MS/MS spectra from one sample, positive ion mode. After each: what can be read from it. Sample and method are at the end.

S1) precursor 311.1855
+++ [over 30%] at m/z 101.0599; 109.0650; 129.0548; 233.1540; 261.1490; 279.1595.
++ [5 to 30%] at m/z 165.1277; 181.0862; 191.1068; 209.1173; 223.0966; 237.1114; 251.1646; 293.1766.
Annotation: Composition C17H27O5+; not identified further. Retention 8.8 min.
Annotated peaks: m/z 101.0599 C5H9O2+; m/z 109.0650 C7H9O+; m/z 129.0548 C6H9O3+; m/z 165.1277 C11H17O+; m/z 181.0862 C10H13O3+; m/z 191.1068 C12H15O2+; m/z 209.1173 C12H17O3+; m/z 223.0966 C12H15O4+ loss of C5H12O; m/z 233.1540 C15H21O2+ loss of C2H6O3; m/z 251.1646 C15H23O3+ loss of C2H4O2; m/z 261.1490 C16H21O3+ loss of CH6O2; m/z 279.1595 C16H23O4+ loss of CH4O

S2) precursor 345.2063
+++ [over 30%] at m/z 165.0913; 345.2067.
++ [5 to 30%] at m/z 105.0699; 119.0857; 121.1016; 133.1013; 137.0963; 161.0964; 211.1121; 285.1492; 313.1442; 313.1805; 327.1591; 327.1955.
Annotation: Composition C21H29O4+; not identified further. Retention 8.8 min.
Annotated peaks: m/z 105.0699 C8H9+; m/z 119.0857 C9H11+; m/z 121.1016 C9H13+; m/z 133.1013 C10H13+; m/z 137.0963 C9H13O+; m/z 161.0964 C11H13O+; m/z 165.0913 C10H13O2+; m/z 211.1121 C15H15O+; m/z 285.1492 C18H21O3+ loss of C3H8O; m/z 313.1805 C20H25O3+ loss of CH4O; m/z 327.1955 C21H27O3+ loss of H2O; m/z 345.2067 C21H29O4+ precursor

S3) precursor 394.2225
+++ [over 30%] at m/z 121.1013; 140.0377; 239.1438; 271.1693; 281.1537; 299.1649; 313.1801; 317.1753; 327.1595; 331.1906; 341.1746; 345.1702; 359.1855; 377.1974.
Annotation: Likely formula C21H28O6 ([M+NH4]+, ion C21H32NO6+). Retention 8.8 min.
Annotated peaks: m/z 121.1013 C9H13+; m/z 271.1693 C18H23O2+; m/z 281.1537 C19H21O2+; m/z 299.1649 C19H23O3+ loss of C2H9NO3; m/z 313.1801 C20H25O3+ loss of CH7NO3; m/z 317.1753 C19H25O4+ loss of C2H7NO2; m/z 327.1595 C20H23O4+ loss of CH9NO2; m/z 331.1906 C20H27O4+ loss of CH5NO2; m/z 341.1746 C21H25O4+ loss of 2 H2O + NH3; m/z 345.1702 C20H25O5+ loss of CH7NO; m/z 359.1855 C21H27O5+ loss of H2O + NH3; m/z 377.1974 C21H29O6+ loss of NH3

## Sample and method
Source given for the study: Ocean Environmental Samples
Mass spectrometer: Q Exactive
Method: Q Exactive LC-MS
Data set: 220420 PlumesBlooms EnvMetabOrbi
